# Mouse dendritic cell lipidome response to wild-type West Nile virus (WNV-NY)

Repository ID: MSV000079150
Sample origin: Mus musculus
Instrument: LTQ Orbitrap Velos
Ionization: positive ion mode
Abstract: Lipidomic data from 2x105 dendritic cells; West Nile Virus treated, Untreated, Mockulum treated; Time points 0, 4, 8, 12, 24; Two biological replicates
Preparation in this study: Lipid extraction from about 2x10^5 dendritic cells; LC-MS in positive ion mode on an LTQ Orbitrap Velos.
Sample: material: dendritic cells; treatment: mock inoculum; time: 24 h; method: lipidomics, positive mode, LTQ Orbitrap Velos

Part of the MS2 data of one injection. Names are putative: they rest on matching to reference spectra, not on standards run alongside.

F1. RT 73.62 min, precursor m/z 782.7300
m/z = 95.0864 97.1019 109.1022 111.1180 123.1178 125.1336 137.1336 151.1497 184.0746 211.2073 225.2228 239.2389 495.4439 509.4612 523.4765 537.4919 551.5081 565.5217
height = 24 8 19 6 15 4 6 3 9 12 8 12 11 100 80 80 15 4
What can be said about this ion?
Lipid: TG 45:0 (C48H92O6, [M+NH4]+).
Peaks: 95.0864 = C7H11+ | 97.1019 = C7H13+ | 109.1022 = C8H13+ | 111.1180 = C8H15+ | 123.1178 = C9H15+ | 137.1336 = C10H17+ | 211.2073 = C14H27O+ | 225.2228 = C15H29O+ | 239.2389 = C16H31O+ | 495.4439 = C31H59O4+ | 509.4612 = C32H61O4+ | 523.4765 = C33H63O4+ | 537.4919 = C34H65O4+ | 551.5081 = C35H67O4+

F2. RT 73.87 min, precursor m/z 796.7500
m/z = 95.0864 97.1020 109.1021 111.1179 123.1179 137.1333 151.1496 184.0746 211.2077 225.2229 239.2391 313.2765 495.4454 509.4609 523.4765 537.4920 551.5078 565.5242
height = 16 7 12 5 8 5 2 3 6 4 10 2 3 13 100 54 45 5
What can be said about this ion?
Ion C49H98NO6+, likely [M+NH4]+ of C49H94O6; structure open. (p = 0.99).
Peaks: 95.0864 = C7H11+ | 97.1020 = C7H13+ | 109.1021 = C8H13+ | 111.1179 = C8H15+ | 123.1179 = C9H15+ | 137.1333 = C10H17+ | 211.2077 = C14H27O+ | 225.2229 = C15H29O+ | 239.2391 = C16H31O+ | 509.4609 = C32H61O4+ | 523.4765 = C33H63O4+ | 537.4920 = C34H65O4+ | 551.5078 = C35H67O4+ | 565.5242 = C36H69O4+

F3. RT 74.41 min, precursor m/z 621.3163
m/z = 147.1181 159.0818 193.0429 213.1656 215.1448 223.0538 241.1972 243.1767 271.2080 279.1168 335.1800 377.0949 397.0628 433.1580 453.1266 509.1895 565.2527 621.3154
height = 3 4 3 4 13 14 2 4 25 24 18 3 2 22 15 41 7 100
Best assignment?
Ion C33H51O7P2+, likely [M+H]+ of C33H50O7P2; structure open. Likely class: Benzene and substituted derivatives. (p = 0.96).
Possible structures for C33H50O7P2 [M+H]+ (probability): 0.30 CC(C)(C)c1ccc(OP2OCC3(CO2)COP(=O)(Oc2ccc(C(C)(C)C)cc2C(C)(C)C)OC3)c(C(C)(C)C)c1 | 0.04 CC(C)(C)c1ccc(OP2(=O)OCC3(CO2)COP(=O)(c2ccc(C(C)(C)C)cc2C(C)(C)C)OC3)c(C(C)(C)C)c1 (in silico) | 0.66 other
Peaks: 147.1181 = C11H15+ | 159.0818 = C11H11O+ | 213.1656 = C16H21+ | 215.1448 = C15H19O+ | 223.0538 = C11H12O3P+ | 241.1972 = C18H25+ | 243.1767 = C17H23O+ | 271.2080 = C19H27O+ | 279.1168 = C15H20O3P+ | 335.1800 = C19H28O3P+ | 377.0949 = C15H23O7P2+ | 397.0628 = C17H19O7P2+ | 433.1580 = C19H31O7P2+ | 453.1266 = C21H27O7P2+ | 509.1895 = C25H35O7P2+ | 565.2527 = C29H43O7P2+ (loss of C4H8) | 621.3154 = C33H51O7P2+ precursor

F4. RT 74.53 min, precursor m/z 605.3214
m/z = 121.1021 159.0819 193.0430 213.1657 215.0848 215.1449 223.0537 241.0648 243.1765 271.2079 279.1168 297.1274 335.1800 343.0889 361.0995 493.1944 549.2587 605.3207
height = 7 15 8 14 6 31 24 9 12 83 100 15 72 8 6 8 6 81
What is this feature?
Putatively Bis (2,4-di-tert-butylphenyl) pentaerythritol diphosphite (C33H50O6P2, [M+H]+): CC(C)(C)c1ccc(OP2OCC3(CO2)COP(Oc2ccc(C(C)(C)C)cc2C(C)(C)C)OC3)c(C(C)(C)C)c1.
Peaks: 159.0819 = C11H11O+ | 213.1657 = C16H21+ | 215.1449 = C15H19O+ | 223.0537 = C11H12O3P+ | 243.1765 = C17H23O+ | 271.2079 = C19H27O+ | 279.1168 = C15H20O3P+ | 335.1800 = C19H28O3P+ | 605.3207 = C33H51O6P2+ precursor

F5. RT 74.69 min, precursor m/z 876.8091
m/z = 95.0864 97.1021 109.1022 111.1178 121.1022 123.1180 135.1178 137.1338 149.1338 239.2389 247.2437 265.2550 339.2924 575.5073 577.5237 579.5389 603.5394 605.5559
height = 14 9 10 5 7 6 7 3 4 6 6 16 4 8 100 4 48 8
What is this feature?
triacylglycerol; TG 52:2; C55H102O6; [M+NH4]+. Sum composition; the individual chains are not resolved.
Peaks: 95.0864 = C7H11+ | 97.1021 = C7H13+ | 109.1022 = C8H13+ | 111.1178 = C8H15+ | 121.1022 = C9H13+ | 123.1180 = C9H15+ | 135.1178 = C10H15+ | 149.1338 = C11H17+ | 239.2389 = C16H31O+ | 247.2437 = C18H31+ | 265.2550 = C18H33O+ | 575.5073 = C37H67O4+ | 577.5237 = C37H69O4+ | 579.5389 = C37H71O4+ | 603.5394 = C39H71O4+ | 605.5559 = C39H73O4+

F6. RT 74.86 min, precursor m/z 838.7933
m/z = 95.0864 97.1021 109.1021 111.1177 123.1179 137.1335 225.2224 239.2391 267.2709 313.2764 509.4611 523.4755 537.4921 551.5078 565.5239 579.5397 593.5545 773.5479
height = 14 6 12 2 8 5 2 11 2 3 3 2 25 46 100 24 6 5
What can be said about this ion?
triacylglycerol; TG 49:0; C52H100O6; [M+NH4]+. Sum composition; the individual chains are not resolved.
Peaks: 95.0864 = C7H11+ | 97.1021 = C7H13+ | 109.1021 = C8H13+ | 123.1179 = C9H15+ | 137.1335 = C10H17+ | 239.2391 = C16H31O+ | 537.4921 = C34H65O4+ | 551.5078 = C35H67O4+ | 565.5239 = C36H69O4+ | 579.5397 = C37H71O4+ | 593.5545 = C38H73O4+

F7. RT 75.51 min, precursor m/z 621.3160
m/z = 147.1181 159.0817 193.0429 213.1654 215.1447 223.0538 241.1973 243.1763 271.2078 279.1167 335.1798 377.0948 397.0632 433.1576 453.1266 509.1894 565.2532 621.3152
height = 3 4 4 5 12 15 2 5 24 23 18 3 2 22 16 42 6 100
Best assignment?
Ion C33H51O7P2+, likely [M+H]+ of C33H50O7P2; structure open. Likely class: Benzene and substituted derivatives. (p = 0.96).
Possible structures for C33H50O7P2 [M+H]+ (probability): 0.30 CC(C)(C)c1ccc(OP2OCC3(CO2)COP(=O)(Oc2ccc(C(C)(C)C)cc2C(C)(C)C)OC3)c(C(C)(C)C)c1 | 0.04 CC(C)(C)c1ccc(OP2(=O)OCC3(CO2)COP(=O)(c2ccc(C(C)(C)C)cc2C(C)(C)C)OC3)c(C(C)(C)C)c1 (in silico) | 0.66 other
Peaks: 147.1181 = C11H15+ | 159.0817 = C11H11O+ | 213.1654 = C16H21+ | 215.1447 = C15H19O+ | 223.0538 = C11H12O3P+ | 241.1973 = C18H25+ | 243.1763 = C17H23O+ | 271.2078 = C19H27O+ | 279.1167 = C15H20O3P+ | 335.1798 = C19H28O3P+ | 377.0948 = C15H23O7P2+ | 397.0632 = C17H19O7P2+ | 433.1576 = C19H31O7P2+ | 453.1266 = C21H27O7P2+ | 509.1894 = C25H35O7P2+ | 565.2532 = C29H43O7P2+ (loss of C4H8) | 621.3152 = C33H51O7P2+ precursor

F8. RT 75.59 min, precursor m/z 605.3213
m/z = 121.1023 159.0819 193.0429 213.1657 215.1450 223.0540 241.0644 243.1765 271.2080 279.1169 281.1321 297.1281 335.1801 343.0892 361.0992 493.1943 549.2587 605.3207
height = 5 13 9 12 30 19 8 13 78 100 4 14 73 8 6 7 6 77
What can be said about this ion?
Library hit: Bis (2,4-di-tert-butylphenyl) pentaerythritol diphosphite; C33H50O6P2; [M+H]+; C(C)(C)(C)c1cc(C(C)(C)C)ccc1OP1OCC2(COP(Oc3ccc(C(C)(C)C)cc3C(C)(C)C)OC2)CO1.
Peaks: 159.0819 = C11H11O+ | 213.1657 = C16H21+ | 215.1450 = C15H19O+ | 223.0540 = C11H12O3P+ | 243.1765 = C17H23O+ | 271.2080 = C19H27O+ | 279.1169 = C15H20O3P+ | 335.1801 = C19H28O3P+ | 605.3207 = C33H51O6P2+ precursor

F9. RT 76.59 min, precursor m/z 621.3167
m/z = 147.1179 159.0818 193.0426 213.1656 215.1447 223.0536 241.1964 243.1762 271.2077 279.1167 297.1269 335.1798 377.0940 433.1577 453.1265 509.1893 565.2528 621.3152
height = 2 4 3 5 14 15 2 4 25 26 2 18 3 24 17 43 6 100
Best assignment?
Ion C33H51O7P2+, likely [M+H]+ of C33H50O7P2; structure open. Likely class: Benzene and substituted derivatives. (p = 0.96).
Possible structures for C33H50O7P2 [M+H]+ (probability): 0.30 CC(C)(C)c1ccc(OP2OCC3(CO2)COP(=O)(Oc2ccc(C(C)(C)C)cc2C(C)(C)C)OC3)c(C(C)(C)C)c1 | 0.04 CC(C)(C)c1ccc(OP2(=O)OCC3(CO2)COP(=O)(c2ccc(C(C)(C)C)cc2C(C)(C)C)OC3)c(C(C)(C)C)c1 (in silico) | 0.66 other
Peaks: 147.1179 = C11H15+ | 159.0818 = C11H11O+ | 213.1656 = C16H21+ | 215.1447 = C15H19O+ | 223.0536 = C11H12O3P+ | 241.1964 = C18H25+ | 243.1762 = C17H23O+ | 271.2077 = C19H27O+ | 279.1167 = C15H20O3P+ | 297.1269 = C15H22O4P+ | 335.1798 = C19H28O3P+ | 377.0940 = C15H23O7P2+ | 433.1577 = C19H31O7P2+ | 453.1265 = C21H27O7P2+ | 509.1893 = C25H35O7P2+ | 565.2528 = C29H43O7P2+ (loss of C4H8) | 621.3152 = C33H51O7P2+ precursor

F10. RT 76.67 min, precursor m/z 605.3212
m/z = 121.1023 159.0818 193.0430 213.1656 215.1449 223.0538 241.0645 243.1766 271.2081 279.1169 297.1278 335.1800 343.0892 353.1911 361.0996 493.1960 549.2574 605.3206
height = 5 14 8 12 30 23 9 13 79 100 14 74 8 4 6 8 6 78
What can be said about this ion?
[M+H]+, C33H50O6P2, CC(C)(C)c1ccc(OP2OCC3(CO2)COP(Oc2ccc(C(C)(C)C)cc2C(C)(C)C)OC3)c(C(C)(C)C)c1, Bis (2,4-di-tert-butylphenyl) pentaerythritol diphosphite [level 2].
Peaks: 159.0818 = C11H11O+ | 213.1656 = C16H21+ | 215.1449 = C15H19O+ | 223.0538 = C11H12O3P+ | 243.1766 = C17H23O+ | 271.2081 = C19H27O+ | 279.1169 = C15H20O3P+ | 335.1800 = C19H28O3P+ | 605.3206 = C33H51O6P2+ precursor

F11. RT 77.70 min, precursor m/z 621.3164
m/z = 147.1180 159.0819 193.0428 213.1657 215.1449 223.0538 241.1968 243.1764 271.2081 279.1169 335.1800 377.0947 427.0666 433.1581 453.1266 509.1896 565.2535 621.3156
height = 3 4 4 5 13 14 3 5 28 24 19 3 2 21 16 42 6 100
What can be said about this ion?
Ion C33H51O7P2+, likely [M+H]+ of C33H50O7P2; structure open. Likely class: Benzene and substituted derivatives. (p = 0.96).
Possible structures for C33H50O7P2 [M+H]+ (probability): 0.30 CC(C)(C)c1ccc(OP2OCC3(CO2)COP(=O)(Oc2ccc(C(C)(C)C)cc2C(C)(C)C)OC3)c(C(C)(C)C)c1 | 0.04 CC(C)(C)c1ccc(OP2(=O)OCC3(CO2)COP(=O)(c2ccc(C(C)(C)C)cc2C(C)(C)C)OC3)c(C(C)(C)C)c1 (in silico) | 0.66 other
Peaks: 147.1180 = C11H15+ | 159.0819 = C11H11O+ | 213.1657 = C16H21+ | 215.1449 = C15H19O+ | 223.0538 = C11H12O3P+ | 241.1968 = C18H25+ | 243.1764 = C17H23O+ | 271.2081 = C19H27O+ | 279.1169 = C15H20O3P+ | 335.1800 = C19H28O3P+ | 377.0947 = C15H23O7P2+ | 433.1581 = C19H31O7P2+ | 453.1266 = C21H27O7P2+ | 509.1896 = C25H35O7P2+ | 565.2535 = C29H43O7P2+ (loss of C4H8) | 621.3156 = C33H51O7P2+ precursor

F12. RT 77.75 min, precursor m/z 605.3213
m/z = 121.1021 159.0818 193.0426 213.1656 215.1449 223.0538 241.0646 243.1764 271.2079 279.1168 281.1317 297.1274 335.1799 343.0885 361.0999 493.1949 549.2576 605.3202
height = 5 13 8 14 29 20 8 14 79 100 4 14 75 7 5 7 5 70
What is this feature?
Putatively Bis (2,4-di-tert-butylphenyl) pentaerythritol diphosphite (C33H50O6P2, [M+H]+): CC(C)(C)c1ccc(OP2OCC3(CO2)COP(Oc2ccc(C(C)(C)C)cc2C(C)(C)C)OC3)c(C(C)(C)C)c1.
Peaks: 159.0818 = C11H11O+ | 213.1656 = C16H21+ | 215.1449 = C15H19O+ | 223.0538 = C11H12O3P+ | 243.1764 = C17H23O+ | 271.2079 = C19H27O+ | 279.1168 = C15H20O3P+ | 335.1799 = C19H28O3P+ | 605.3202 = C33H51O6P2+ precursor

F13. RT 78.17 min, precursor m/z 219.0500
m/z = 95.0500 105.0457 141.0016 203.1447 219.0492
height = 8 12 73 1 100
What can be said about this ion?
Ion C12H11O2S+, likely [M+H]+ of C12H10O2S; structure open. Likely class: Benzene and substituted derivatives. (p = 0.98).
Possible structures for C12H10O2S [M+H]+ (probability): 0.44 Diphenylsulfone, O=S(=O)(c1ccccc1)c1ccccc1 | 0.56 other
Peaks: 95.0500 = C6H7O+ | 141.0016 = C6H5O2S+ (loss of C6H6) | 219.0492 = C12H11O2S+ precursor

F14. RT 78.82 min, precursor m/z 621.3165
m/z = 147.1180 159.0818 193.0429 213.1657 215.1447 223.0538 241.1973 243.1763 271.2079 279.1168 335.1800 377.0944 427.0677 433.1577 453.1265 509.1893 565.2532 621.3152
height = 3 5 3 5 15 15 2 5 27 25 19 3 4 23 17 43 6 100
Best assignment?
Ion C33H51O7P2+, likely [M+H]+ of C33H50O7P2; structure open. Likely class: Benzene and substituted derivatives. (p = 0.96).
Possible structures for C33H50O7P2 [M+H]+ (probability): 0.30 CC(C)(C)c1ccc(OP2OCC3(CO2)COP(=O)(Oc2ccc(C(C)(C)C)cc2C(C)(C)C)OC3)c(C(C)(C)C)c1 | 0.04 CC(C)(C)c1ccc(OP2(=O)OCC3(CO2)COP(=O)(c2ccc(C(C)(C)C)cc2C(C)(C)C)OC3)c(C(C)(C)C)c1 (in silico) | 0.66 other
Peaks: 147.1180 = C11H15+ | 159.0818 = C11H11O+ | 213.1657 = C16H21+ | 215.1447 = C15H19O+ | 223.0538 = C11H12O3P+ | 241.1973 = C18H25+ | 243.1763 = C17H23O+ | 271.2079 = C19H27O+ | 279.1168 = C15H20O3P+ | 335.1800 = C19H28O3P+ | 377.0944 = C15H23O7P2+ | 433.1577 = C19H31O7P2+ | 453.1265 = C21H27O7P2+ | 509.1893 = C25H35O7P2+ | 565.2532 = C29H43O7P2+ (loss of C4H8) | 621.3152 = C33H51O7P2+ precursor

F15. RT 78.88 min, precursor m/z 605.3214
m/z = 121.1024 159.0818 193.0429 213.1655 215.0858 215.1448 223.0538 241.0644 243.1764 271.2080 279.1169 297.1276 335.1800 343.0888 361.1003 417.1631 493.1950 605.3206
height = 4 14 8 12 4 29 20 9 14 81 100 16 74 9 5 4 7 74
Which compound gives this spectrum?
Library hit: Bis (2,4-di-tert-butylphenyl) pentaerythritol diphosphite; C33H50O6P2; [M+H]+; CC(C)(C)c1ccc(OP2OCC3(CO2)COP(Oc2ccc(C(C)(C)C)cc2C(C)(C)C)OC3)c(C(C)(C)C)c1.
Peaks: 159.0818 = C11H11O+ | 213.1655 = C16H21+ | 215.1448 = C15H19O+ | 223.0538 = C11H12O3P+ | 243.1764 = C17H23O+ | 271.2080 = C19H27O+ | 279.1169 = C15H20O3P+ | 335.1800 = C19H28O3P+ | 605.3206 = C33H51O6P2+ precursor

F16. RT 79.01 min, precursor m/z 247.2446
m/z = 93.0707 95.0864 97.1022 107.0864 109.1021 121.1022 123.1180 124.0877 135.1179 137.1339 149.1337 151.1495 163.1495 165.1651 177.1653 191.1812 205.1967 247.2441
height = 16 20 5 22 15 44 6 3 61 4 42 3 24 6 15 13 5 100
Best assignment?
Composition C18H31+; not identified further. (p = 1.00).
Peaks: 93.0707 = C7H9+ | 95.0864 = C7H11+ | 97.1022 = C7H13+ | 107.0864 = C8H11+ | 109.1021 = C8H13+ | 121.1022 = C9H13+ | 123.1180 = C9H15+ | 135.1179 = C10H15+ | 137.1339 = C10H17+ | 149.1337 = C11H17+ (loss of C7H14) | 151.1495 = C11H19+ (loss of C7H12) | 163.1495 = C12H19+ (loss of C6H12) | 165.1651 = C12H21+ (loss of C6H10) | 177.1653 = C13H21+ (loss of C5H10) | 191.1812 = C14H23+ (loss of C4H8) | 205.1967 = C15H25+ (loss of C3H6) | 247.2441 = C18H31+ precursor

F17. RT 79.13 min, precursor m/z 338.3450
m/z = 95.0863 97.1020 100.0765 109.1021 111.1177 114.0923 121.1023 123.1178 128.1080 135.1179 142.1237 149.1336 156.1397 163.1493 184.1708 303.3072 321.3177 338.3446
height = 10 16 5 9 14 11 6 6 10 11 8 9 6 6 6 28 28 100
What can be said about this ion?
Ion C22H44NO+, likely [M+H]+ of C22H43NO; structure open. (p = 0.98).
Peaks: 95.0863 = C7H11+ | 97.1020 = C7H13+ | 100.0765 = C5H10NO+ | 109.1021 = C8H13+ | 111.1177 = C8H15+ | 114.0923 = C6H12NO+ | 121.1023 = C9H13+ | 123.1178 = C9H15+ | 128.1080 = C7H14NO+ | 135.1179 = C10H15+ | 142.1237 = C8H16NO+ | 149.1336 = C11H17+ | 156.1397 = C9H18NO+ | 163.1493 = C12H19+ | 184.1708 = C11H22NO+ | 303.3072 = C22H39+ (loss of H2O + NH3) | 321.3177 = C22H41O+ (loss of NH3) | 338.3446 = C22H44NO+ precursor

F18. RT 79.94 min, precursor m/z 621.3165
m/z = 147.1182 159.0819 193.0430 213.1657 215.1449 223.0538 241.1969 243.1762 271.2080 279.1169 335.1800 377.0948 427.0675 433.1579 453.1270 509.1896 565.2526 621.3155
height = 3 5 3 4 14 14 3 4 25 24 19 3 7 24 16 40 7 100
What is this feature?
Ion C33H51O7P2+, likely [M+H]+ of C33H50O7P2; structure open. (p = 0.96).
Possible structures for C33H50O7P2 [M+H]+ (probability): 0.30 CC(C)(C)c1ccc(OP2OCC3(CO2)COP(=O)(Oc2ccc(C(C)(C)C)cc2C(C)(C)C)OC3)c(C(C)(C)C)c1 | 0.04 CC(C)(C)c1ccc(OP2(=O)OCC3(CO2)COP(=O)(c2ccc(C(C)(C)C)cc2C(C)(C)C)OC3)c(C(C)(C)C)c1 (in silico) | 0.66 other
Peaks: 147.1182 = C11H15+ | 159.0819 = C11H11O+ | 213.1657 = C16H21+ | 215.1449 = C15H19O+ | 223.0538 = C11H12O3P+ | 241.1969 = C18H25+ | 243.1762 = C17H23O+ | 271.2080 = C19H27O+ | 279.1169 = C15H20O3P+ | 335.1800 = C19H28O3P+ | 377.0948 = C15H23O7P2+ | 433.1579 = C19H31O7P2+ | 453.1270 = C21H27O7P2+ | 509.1896 = C25H35O7P2+ | 565.2526 = C29H43O7P2+ (loss of C4H8) | 621.3155 = C33H51O7P2+ precursor

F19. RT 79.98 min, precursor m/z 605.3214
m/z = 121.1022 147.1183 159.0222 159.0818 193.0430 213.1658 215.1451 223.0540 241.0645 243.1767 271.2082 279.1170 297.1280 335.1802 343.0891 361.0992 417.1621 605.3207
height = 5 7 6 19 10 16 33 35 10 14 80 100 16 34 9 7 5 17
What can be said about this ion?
[M+H]+, C33H50O6P2, CC(C)(C)c1ccc(OP2OCC3(CO2)COP(Oc2ccc(C(C)(C)C)cc2C(C)(C)C)OC3)c(C(C)(C)C)c1, Bis (2,4-di-tert-butylphenyl) pentaerythritol diphosphite [level 2].
Peaks: 159.0818 = C11H11O+ | 213.1658 = C16H21+ | 215.1451 = C15H19O+ | 223.0540 = C11H12O3P+ | 243.1767 = C17H23O+ | 271.2082 = C19H27O+ | 279.1170 = C15H20O3P+ | 335.1802 = C19H28O3P+ | 605.3207 = C33H51O6P2+ precursor

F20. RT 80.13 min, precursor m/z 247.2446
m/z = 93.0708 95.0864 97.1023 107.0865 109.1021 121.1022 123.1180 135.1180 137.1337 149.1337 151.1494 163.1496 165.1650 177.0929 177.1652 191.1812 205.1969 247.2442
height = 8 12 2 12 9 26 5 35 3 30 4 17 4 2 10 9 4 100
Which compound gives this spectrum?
Composition C18H31+; not identified further. (p = 1.00).
Peaks: 93.0708 = C7H9+ | 95.0864 = C7H11+ | 97.1023 = C7H13+ | 107.0865 = C8H11+ | 109.1021 = C8H13+ | 121.1022 = C9H13+ | 123.1180 = C9H15+ | 135.1180 = C10H15+ | 137.1337 = C10H17+ | 149.1337 = C11H17+ (loss of C7H14) | 151.1494 = C11H19+ (loss of C7H12) | 163.1496 = C12H19+ (loss of C6H12) | 165.1650 = C12H21+ (loss of C6H10) | 177.1652 = C13H21+ (loss of C5H10) | 191.1812 = C14H23+ (loss of C4H8) | 205.1969 = C15H25+ (loss of C3H6) | 247.2442 = C18H31+ precursor

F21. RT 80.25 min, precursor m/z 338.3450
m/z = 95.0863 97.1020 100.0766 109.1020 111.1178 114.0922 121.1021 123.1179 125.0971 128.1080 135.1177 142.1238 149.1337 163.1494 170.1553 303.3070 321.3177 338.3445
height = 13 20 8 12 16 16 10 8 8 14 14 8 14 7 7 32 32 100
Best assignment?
Ion C22H44NO+, likely [M+H]+ of C22H43NO; structure open. Likely class: Fatty Acyls. (p = 0.97).
Peaks: 95.0863 = C7H11+ | 97.1020 = C7H13+ | 100.0766 = C5H10NO+ | 109.1020 = C8H13+ | 111.1178 = C8H15+ | 114.0922 = C6H12NO+ | 121.1021 = C9H13+ | 123.1179 = C9H15+ | 125.0971 = C8H13O+ | 128.1080 = C7H14NO+ | 135.1177 = C10H15+ | 142.1238 = C8H16NO+ | 149.1337 = C11H17+ | 163.1494 = C12H19+ | 170.1553 = C10H20NO+ | 303.3070 = C22H39+ (loss of H2O + NH3) | 321.3177 = C22H41O+ (loss of NH3) | 338.3445 = C22H44NO+ precursor

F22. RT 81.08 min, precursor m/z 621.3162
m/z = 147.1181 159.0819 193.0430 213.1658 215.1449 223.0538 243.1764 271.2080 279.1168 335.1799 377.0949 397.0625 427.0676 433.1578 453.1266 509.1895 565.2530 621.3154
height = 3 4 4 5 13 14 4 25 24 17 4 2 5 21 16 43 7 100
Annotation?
Ion C33H51O7P2+, likely [M+H]+ of C33H50O7P2; structure open. Likely class: Benzene and substituted derivatives. (p = 0.96).
Possible structures for C33H50O7P2 [M+H]+ (probability): 0.30 CC(C)(C)c1ccc(OP2OCC3(CO2)COP(=O)(Oc2ccc(C(C)(C)C)cc2C(C)(C)C)OC3)c(C(C)(C)C)c1 | 0.04 CC(C)(C)c1ccc(OP2(=O)OCC3(CO2)COP(=O)(c2ccc(C(C)(C)C)cc2C(C)(C)C)OC3)c(C(C)(C)C)c1 (in silico) | 0.66 other
Peaks: 147.1181 = C11H15+ | 159.0819 = C11H11O+ | 213.1658 = C16H21+ | 215.1449 = C15H19O+ | 223.0538 = C11H12O3P+ | 243.1764 = C17H23O+ | 271.2080 = C19H27O+ | 279.1168 = C15H20O3P+ | 335.1799 = C19H28O3P+ | 377.0949 = C15H23O7P2+ | 433.1578 = C19H31O7P2+ | 453.1266 = C21H27O7P2+ | 509.1895 = C25H35O7P2+ | 565.2530 = C29H43O7P2+ (loss of C4H8) | 621.3154 = C33H51O7P2+ precursor

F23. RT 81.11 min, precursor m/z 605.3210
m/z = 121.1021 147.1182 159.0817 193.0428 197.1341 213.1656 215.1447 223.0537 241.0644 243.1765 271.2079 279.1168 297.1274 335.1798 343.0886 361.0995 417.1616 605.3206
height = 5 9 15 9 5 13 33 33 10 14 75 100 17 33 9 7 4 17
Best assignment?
[M+H]+ of Bis (2,4-di-tert-butylphenyl) pentaerythritol diphosphite (C33H50O6P2); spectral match. CC(C)(C)c1ccc(OP2OCC3(CO2)COP(Oc2ccc(C(C)(C)C)cc2C(C)(C)C)OC3)c(C(C)(C)C)c1.
Peaks: 159.0817 = C11H11O+ | 213.1656 = C16H21+ | 215.1447 = C15H19O+ | 223.0537 = C11H12O3P+ | 243.1765 = C17H23O+ | 271.2079 = C19H27O+ | 279.1168 = C15H20O3P+ | 335.1798 = C19H28O3P+ | 605.3206 = C33H51O6P2+ precursor

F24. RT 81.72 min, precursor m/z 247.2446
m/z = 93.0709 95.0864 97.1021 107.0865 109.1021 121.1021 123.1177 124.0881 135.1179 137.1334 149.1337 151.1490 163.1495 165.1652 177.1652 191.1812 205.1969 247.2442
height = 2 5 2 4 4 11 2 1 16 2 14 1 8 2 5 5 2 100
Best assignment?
Composition C18H31+; not identified further. (p = 1.00).
Peaks: 93.0709 = C7H9+ | 95.0864 = C7H11+ | 97.1021 = C7H13+ | 107.0865 = C8H11+ | 109.1021 = C8H13+ | 121.1021 = C9H13+ | 123.1177 = C9H15+ | 135.1179 = C10H15+ | 137.1334 = C10H17+ | 149.1337 = C11H17+ (loss of C7H14) | 151.1490 = C11H19+ (loss of C7H12) | 163.1495 = C12H19+ (loss of C6H12) | 165.1652 = C12H21+ (loss of C6H10) | 177.1652 = C13H21+ (loss of C5H10) | 191.1812 = C14H23+ (loss of C4H8) | 205.1969 = C15H25+ (loss of C3H6) | 247.2442 = C18H31+ precursor

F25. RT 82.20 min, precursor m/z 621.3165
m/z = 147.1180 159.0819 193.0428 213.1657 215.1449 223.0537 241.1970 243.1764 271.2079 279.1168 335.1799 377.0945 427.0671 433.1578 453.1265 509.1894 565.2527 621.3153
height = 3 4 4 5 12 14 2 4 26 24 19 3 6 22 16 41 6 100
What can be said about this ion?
Ion C33H51O7P2+, likely [M+H]+ of C33H50O7P2; structure open. Likely class: Benzene and substituted derivatives. (p = 0.96).
Possible structures for C33H50O7P2 [M+H]+ (probability): 0.30 CC(C)(C)c1ccc(OP2OCC3(CO2)COP(=O)(Oc2ccc(C(C)(C)C)cc2C(C)(C)C)OC3)c(C(C)(C)C)c1 | 0.04 CC(C)(C)c1ccc(OP2(=O)OCC3(CO2)COP(=O)(c2ccc(C(C)(C)C)cc2C(C)(C)C)OC3)c(C(C)(C)C)c1 (in silico) | 0.66 other
Peaks: 147.1180 = C11H15+ | 159.0819 = C11H11O+ | 213.1657 = C16H21+ | 215.1449 = C15H19O+ | 223.0537 = C11H12O3P+ | 241.1970 = C18H25+ | 243.1764 = C17H23O+ | 271.2079 = C19H27O+ | 279.1168 = C15H20O3P+ | 335.1799 = C19H28O3P+ | 377.0945 = C15H23O7P2+ | 433.1578 = C19H31O7P2+ | 453.1265 = C21H27O7P2+ | 509.1894 = C25H35O7P2+ | 565.2527 = C29H43O7P2+ (loss of C4H8) | 621.3153 = C33H51O7P2+ precursor

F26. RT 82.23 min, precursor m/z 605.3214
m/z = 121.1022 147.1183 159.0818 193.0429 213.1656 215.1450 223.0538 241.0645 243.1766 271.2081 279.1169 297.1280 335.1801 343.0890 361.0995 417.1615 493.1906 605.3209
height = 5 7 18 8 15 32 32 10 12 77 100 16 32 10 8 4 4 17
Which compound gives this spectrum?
Bis (2,4-di-tert-butylphenyl) pentaerythritol diphosphite, C33H50O6P2, [M+H]+, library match (level 2). SMILES c1(C(C)(C)C)ccc(OP2OCC3(COP(Oc4ccc(C(C)(C)C)cc4C(C)(C)C)OC3)CO2)c(C(C)(C)C)c1.
Peaks: 159.0818 = C11H11O+ | 213.1656 = C16H21+ | 215.1450 = C15H19O+ | 223.0538 = C11H12O3P+ | 243.1766 = C17H23O+ | 271.2081 = C19H27O+ | 279.1169 = C15H20O3P+ | 335.1801 = C19H28O3P+ | 605.3209 = C33H51O6P2+ precursor

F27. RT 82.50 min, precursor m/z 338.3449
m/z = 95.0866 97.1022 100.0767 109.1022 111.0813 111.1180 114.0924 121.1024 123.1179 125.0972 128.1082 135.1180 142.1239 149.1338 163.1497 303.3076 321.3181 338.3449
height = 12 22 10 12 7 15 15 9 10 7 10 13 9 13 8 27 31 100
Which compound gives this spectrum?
Ion C22H44NO+, likely [M+H]+ of C22H43NO; structure open. Likely class: Fatty Acyls. (p = 0.97).
Peaks: 95.0866 = C7H11+ | 97.1022 = C7H13+ | 100.0767 = C5H10NO+ | 109.1022 = C8H13+ | 111.0813 = C7H11O+ | 111.1180 = C8H15+ | 114.0924 = C6H12NO+ | 121.1024 = C9H13+ | 123.1179 = C9H15+ | 125.0972 = C8H13O+ | 128.1082 = C7H14NO+ | 135.1180 = C10H15+ | 142.1239 = C8H16NO+ | 149.1338 = C11H17+ | 163.1497 = C12H19+ | 303.3076 = C22H39+ (loss of H2O + NH3) | 321.3181 = C22H41O+ (loss of NH3) | 338.3449 = C22H44NO+ precursor

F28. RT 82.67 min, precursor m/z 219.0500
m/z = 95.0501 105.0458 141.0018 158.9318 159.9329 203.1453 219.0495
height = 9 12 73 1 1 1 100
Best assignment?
Ion C12H11O2S+, likely [M+H]+ of C12H10O2S; structure open. Likely class: Benzene and substituted derivatives. (p = 0.98).
Possible structures for C12H10O2S [M+H]+ (probability): 0.44 Diphenylsulfone, O=S(=O)(c1ccccc1)c1ccccc1 | 0.56 other
Peaks: 95.0501 = C6H7O+ | 141.0018 = C6H5O2S+ (loss of C6H6) | 219.0495 = C12H11O2S+ precursor

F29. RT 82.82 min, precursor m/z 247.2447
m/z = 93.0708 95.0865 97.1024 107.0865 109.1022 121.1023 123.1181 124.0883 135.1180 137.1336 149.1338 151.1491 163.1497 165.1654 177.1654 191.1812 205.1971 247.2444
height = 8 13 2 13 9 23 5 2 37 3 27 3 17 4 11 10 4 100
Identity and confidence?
Composition C18H31+; not identified further. (p = 1.00).
Peaks: 93.0708 = C7H9+ | 95.0865 = C7H11+ | 97.1024 = C7H13+ | 107.0865 = C8H11+ | 109.1022 = C8H13+ | 121.1023 = C9H13+ | 123.1181 = C9H15+ | 135.1180 = C10H15+ | 137.1336 = C10H17+ | 149.1338 = C11H17+ (loss of C7H14) | 151.1491 = C11H19+ (loss of C7H12) | 163.1497 = C12H19+ (loss of C6H12) | 165.1654 = C12H21+ (loss of C6H10) | 177.1654 = C13H21+ (loss of C5H10) | 191.1812 = C14H23+ (loss of C4H8) | 205.1971 = C15H25+ (loss of C3H6) | 247.2444 = C18H31+ precursor
